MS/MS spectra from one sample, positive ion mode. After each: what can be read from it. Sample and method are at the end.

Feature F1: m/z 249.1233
249.1243=999 <C13H17N2O3+ precursor>
231.1135=222 <C13H15N2O2+ loss of H2O>
187.1231=192 <C12H15N2+ loss of CH2O3>
127.0756=79 <C7H11O2+>
172.0989=58 <C11H12N2+•>
203.1193=49
158.0966=45 <C11H12N+ loss of C2H5NO3>
202.0862=44 <C12H12NO2+ loss of CH5NO>
213.1026=37 <C13H13N2O+ loss of 2 H2O>
231.1488=34
158.0816=31 <C7H12NO3+ loss of C6H5N>
144.0808=28 <C10H10N+>
204.0857=25
205.1333=23 <C12H17N2O+ loss of CO2>
144.0659=20 <C6H10NO3+>
204.1027=17 <C12H14NO2+ loss of CH3NO>
232.0969=17 <C13H14NO3+ loss of NH3>
111.0440=16 <C6H7O2+>
231.0763=15
154.0863=15 <C8H12NO2+ loss of C5H5NO>
161.0961=14 <C11H13O+ loss of C2H4N2O2>
204.1232=14
97.0646=13 <C6H9O+>
150.0582=13
232.1333=13
87.0443=13 <C4H7O2+>
205.0979=12 <C11H13N2O2+ loss of C2H4O>
162.0916=12 <C10H12NO+ loss of C3H5NO2>
What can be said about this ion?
Composition C13H17N2O3+; not identified further. Observed at 1.5 min.

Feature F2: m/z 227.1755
100.1122=999 <C6H14N+>
227.1763=461 <C12H23N2O2+ precursor>
209.1651=316 <C12H21N2O+ loss of H2O>
116.0707=98 <C5H10NO2+>
209.0949=56
181.0976=55
84.0446=51 <C4H6NO+>
83.0858=51 <C6H11+>
182.0810=45
168.0654=41
167.0819=31
210.0761=29
167.1067=28
182.1178=27
209.1303=27
123.0807=25
210.1125=24
124.0756=24
107.0856=24
121.1014=23
121.0649=22
149.0963=20
What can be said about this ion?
Composition C12H23N2O2+; not identified further. Observed at 1.5 min.

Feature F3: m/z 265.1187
170.0813=999 <C8H12NO3+ loss of C5H5NO>
265.1201=949 <C13H17N2O4+ precursor>
188.0919=775 <C8H14NO4+ loss of C5H3N>
128.0707=302 <C6H10NO2+>
126.0551=291 <C6H8NO2+>
247.1084=215 <C13H15N2O3+ loss of H2O>
111.0442=171 <C6H7O2+>
220.1181=80
84.0446=73 <C4H6NO+>
247.1458=55
110.0601=55 <C6H8NO+>
197.1003=55
219.1145=50
152.0706=50 <C8H10NO2+>
248.0909=50
83.0492=47 <C5H7O+>
221.1276=46
203.1181=34
82.0652=33
196.0969=32
229.0976=31
87.0442=26
220.0969=24
205.0979=24
237.1254=23
124.0758=23
107.0857=22
86.0601=21
What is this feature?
Ion C13H17N2O4+, likely [M+H]+ of C13H16N2O4; structure open. Observed at 1.5 min.

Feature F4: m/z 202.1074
140.0707=999 <C7H10NO2+ loss of C2H6O2>
98.0602=786 <C5H8NO+>
126.0551=530 <C6H8NO2+ loss of C3H8O2>
84.0446=500 <C4H6NO+>
142.0864=451 <C7H12NO2+ loss of C2H4O2>
202.1063=397 <C9H16NO4+ precursor>
99.0442=356 <C5H7O2+>
125.0598=349 <C7H9O2+ loss of C2H7NO2>
111.0442=334 <C6H7O2+ loss of C3H9NO2>
83.0494=333 <C5H7O+>
110.0602=275 <C6H8NO+ loss of C3H8O3>
128.0708=268 <C6H10NO2+ loss of C3H6O2>
124.0759=244 <C7H10NO+ loss of C2H6O3>
184.0970=200 <C9H14NO3+ loss of H2O>
100.0757=195 <C5H10NO+>
111.0555=190
86.0602=190 <C4H8NO+>
97.0649=186 <C6H9O+>
170.0815=182 <C8H12NO3+ loss of CH4O>
152.0708=175 <C8H10NO2+ loss of CH6O2>
185.0552=111
142.0502=107 <C6H8NO3+ loss of C3H8O>
112.0759=104 <C6H10NO+ loss of C3H6O3>
143.0704=100 <C7H11O3+ loss of C2H5NO>
82.0654=97 <C5H8N+>
166.0865=97 <C9H12NO2+ loss of 2 H2O>
149.0969=89
96.0445=86 <C5H6NO+>
Best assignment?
Composition C9H16NO4+; not identified further. Observed at 1.5 min.

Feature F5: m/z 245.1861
245.1869=999 <C12H25N2O3+ precursor>
100.1122=886 <C6H14N+>
209.1651=226 <C12H21N2O+ loss of 2 H2O>
144.0657=114 <C6H10NO3+>
203.1027=114
227.1756=104 <C12H23N2O2+ loss of H2O>
181.0975=83
117.1387=72 <C6H17N2+>
227.0824=47
83.0859=43 <C6H11+>
185.0917=42
142.0325=41
210.1494=34
111.0442=34
142.0502=31
99.0442=28
146.0814=26
110.0602=24
140.0710=23
100.0757=21
125.0598=20
83.0494=19
93.0701=19
140.1074=19
86.0602=18
Best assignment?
Ion C12H25N2O3+, likely [M+H]+ of C12H24N2O3; structure open. Likely class: Fatty Acyls. Observed at 1.5 min.
Ranked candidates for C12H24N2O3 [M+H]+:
  6-(6-aminohexylamino)-6-oxohexanoic acid, NCCCCCCNC(=O)CCCCC(=O)O (in silico) (0.10)
  none of these (0.90)

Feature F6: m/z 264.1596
264.1596=999 <C15H22NO3+ precursor>
196.0970=132 <C10H14NO3+ loss of C5H8>
246.1119=34
181.1463=23
232.1180=19
111.0441=15 <C6H7O2+>
128.0707=14 <C6H10NO2+>
169.0499=13
218.1180=13 <C13H16NO2+ loss of C2H6O>
180.1380=13 <C11H18NO+ loss of C4H4O2>
246.1525=12
214.1073=12
84.0446=12 <C4H6NO+>
126.0551=12 <C6H8NO2+>
83.0493=11 <C5H7O+>
220.1336=11 <C13H18NO2+ loss of C2H4O>
170.0818=11 <C8H12NO3+ loss of C7H10>
127.0393=10 <C6H7O3+>
137.0238=10 <C7H5O3+>
110.0601=9 <C6H8NO+>
236.1276=8 <C13H18NO3+ loss of C2H4>
152.1438=8 <C10H18N+>
202.1215=8
142.0865=7 <C7H12NO2+>
204.1012=7 <C12H14NO2+ loss of C3H8O>
82.0652=7 <C5H8N+>
112.0758=7 <C6H10NO+>
84.0809=6 <C5H10N+>
What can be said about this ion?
Ion formula probably C15H22NO3+. Observed at 1.5 min.

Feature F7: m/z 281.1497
281.1512=999 <C14H21N2O4+ precursor>
263.1396=227 <C14H19N2O3+ loss of H2O>
245.1289=193 <C14H17N2O2+ loss of 2 H2O>
263.1033=81
235.1091=26
264.1229=24 <C14H18NO4+ loss of NH3>
264.0854=23
219.1146=22
236.0921=15 <C12H14NO4+ loss of C2H7N>
221.0920=15 <C11H13N2O3+ loss of C3H8O>
123.0797=14 <C8H11O+>
245.0907=14
190.0863=14 <C11H12NO2+ loss of C3H9NO2>
136.0756=14 <C8H10NO+>
235.1454=13
217.0978=13 <C12H13N2O2+ loss of C2H8O2>
186.0762=12 <C8H12NO4+ loss of C6H9N>
249.1230=12 <C13H17N2O3+ loss of CH4O>
168.0656=12 <C8H10NO3+>
218.0805=11 <C12H12NO3+ loss of C2H9NO>
235.0558=11
191.1181=11 <C11H15N2O+ loss of C3H6O3>
111.0442=10 <C6H7O2+>
176.1074=10 <C11H14NO+>
122.0714=10
192.1023=10 <C11H14NO2+ loss of C3H7NO2>
126.0552=10 <C6H8NO2+>
99.0441=9
Best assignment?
Composition C14H21N2O4+; not identified further. Observed at 1.6 min.
Ranked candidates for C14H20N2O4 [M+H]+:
  NCCCC(NC(Cc1ccccc1)C(=O)O)C(=O)O (0.15)
  2,5-bis(propylamino)terephthalic acid, CCCNc1cc(C(=O)O)c(NCCC)cc1C(=O)O (0.09)
  none of these (0.76)

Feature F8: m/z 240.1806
195.1234=999 <C8H19O5+ loss of C2H7N>
89.0599=653 <C4H9O2+>
133.0860=359
99.0441=322 <C5H7O2+>
222.0764=290
159.0654=270
173.0810=216
127.0392=213
223.1075=171
222.1478=163
87.0442=157 <C4H7O2+>
111.0441=151 <C6H7O2+>
141.0548=147
113.0597=128 <C6H9O2+>
222.1131=124
81.0336=122 <C5H5O+>
127.0752=120 <C7H11O2+>
85.0286=110 <C4H5O2+>
191.0920=105
103.0393=86 <C4H7O3+>
177.1133=84 <C8H17O4+ loss of C2H9NO>
208.0245=81
155.0702=77
181.0968=76
194.0807=75
95.0494=74 <C6H7O+>
180.1383=67
75.0442=66 <C3H7O2+>
What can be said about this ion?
Ion C10H26NO5+, likely [M+NH4]+ of C10H22O5; structure open. Observed at 1.6 min.

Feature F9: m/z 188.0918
128.0707=999 <C6H10NO2+ loss of C2H4O2>
146.0813=800 <C6H12NO3+ loss of C2H2O>
156.0657=426 <C7H10NO3+ loss of CH4O>
114.0551=402 <C5H8NO2+ loss of C3H6O2>
126.0551=361 <C6H8NO2+ loss of C2H6O2>
84.0446=339 <C4H6NO+>
86.0602=167 <C4H8NO+>
96.0445=151 <C5H6NO+ loss of C3H8O3>
188.0918=131 <C8H14NO4+ precursor>
111.0442=74 <C6H7O2+ loss of C2H7NO2>
170.0813=61 <C8H12NO3+ loss of H2O>
129.0547=46 <C6H9O3+ loss of C2H5NO>
98.0602=41 <C5H8NO+ loss of C3H6O3>
83.0493=41 <C5H7O+>
82.0290=40 <C4H4NO+>
110.0602=32
142.0863=24
142.0497=23
139.0391=21
Identity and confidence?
Composition C8H14NO4+; not identified further. Likely class: Organooxygen compounds. Observed at 1.6 min.

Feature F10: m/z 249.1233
249.1241=999 <C13H17N2O3+ precursor>
187.1232=341 <C12H15N2+ loss of CH2O3>
231.1136=211 <C13H15N2O2+ loss of H2O>
158.0966=85 <C11H12N+ loss of C2H5NO3>
172.0993=81 <C11H12N2+•>
202.0866=80 <C12H12NO2+ loss of CH5NO>
127.0754=62 <C7H11O2+>
213.1025=61 <C13H13N2O+ loss of 2 H2O>
144.0808=44 <C10H10N+>
231.1494=29
205.1335=21 <C12H17N2O+ loss of CO2>
231.0795=21
150.0585=21
203.1199=20
158.0815=19 <C7H12NO3+ loss of C6H5N>
232.1331=18
204.0875=17
144.0654=16 <C6H10NO3+>
232.0972=15 <C13H14NO3+ loss of NH3>
160.0754=15 <C10H10NO+ loss of C3H7NO2>
170.0966=13
161.0710=13
162.0915=12
139.0390=11
111.0441=11
189.1022=10
127.0391=10
132.0812=10
Which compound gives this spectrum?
Composition C13H17N2O3+; not identified further. Observed at 1.6 min.

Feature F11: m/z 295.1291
295.1299=999 <C14H19N2O5+ precursor>
277.1188=369 <C14H17N2O4+ loss of H2O>
126.0550=115 <C6H8NO2+>
120.0809=112 <C8H10N+>
218.1019=91 <C9H16NO5+ loss of C5H3N>
249.1239=91 <C13H17N2O3+ loss of CH2O2>
278.1041=87
233.1294=56 <C13H17N2O2+ loss of CH2O3>
259.1089=51 <C14H15N2O3+ loss of 2 H2O>
277.1548=46
231.1150=45
235.1089=41 <C12H15N2O3+ loss of C2H4O2>
232.0970=40 <C13H14NO3+ loss of CH5NO2>
277.0836=39
250.1096=35
263.1027=33 <C13H15N2O4+ loss of CH4O>
140.0708=33 <C7H10NO2+>
137.0950=33
182.0813=30 <C9H12NO3+>
200.0925=30 <C9H14NO4+ loss of C5H5NO>
251.1401=28 <C13H19N2O3+ loss of CO2>
123.0798=27 <C8H11O+>
138.0916=25 <C8H12NO+>
84.0447=25 <C4H6NO+>
188.1072=25 <C12H14NO+>
168.0658=25 <C8H10NO3+>
260.0921=24 <C14H14NO4+ loss of H2O + NH3>
233.0928=22 <C12H13N2O3+ loss of C2H6O2>
Annotation?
Composition C14H19N2O5+; not identified further. Observed at 1.6 min.

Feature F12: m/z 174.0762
132.0657=999 <C5H10NO3+ loss of C2H2O>
128.0708=453 <C6H10NO2+ loss of CH2O2>
100.0394=381 <C4H6NO2+ loss of C3H6O2>
142.0501=331 <C6H8NO3+ loss of CH4O>
156.0657=168 <C7H10NO3+ loss of H2O>
114.0552=149 <C5H8NO2+ loss of C2H4O2>
96.0445=130 <C5H6NO+ loss of C2H6O3>
174.0763=109 <C7H12NO4+ precursor>
86.0603=81 <C4H8NO+ loss of C3H4O3>
88.0759=57 <C4H10NO+ loss of C3H2O3>
82.0289=30
118.0501=25
83.0130=21
142.0864=20
Which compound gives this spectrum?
Ion C7H12NO4+, likely [M+H]+ of C7H11NO4; structure open. Likely class: Carboxylic acids and derivatives. Observed at 1.6 min.

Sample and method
Source given for the study: Ocean Environmental Samples
MS platform: Q Exactive
Method: Q Exactive
Study: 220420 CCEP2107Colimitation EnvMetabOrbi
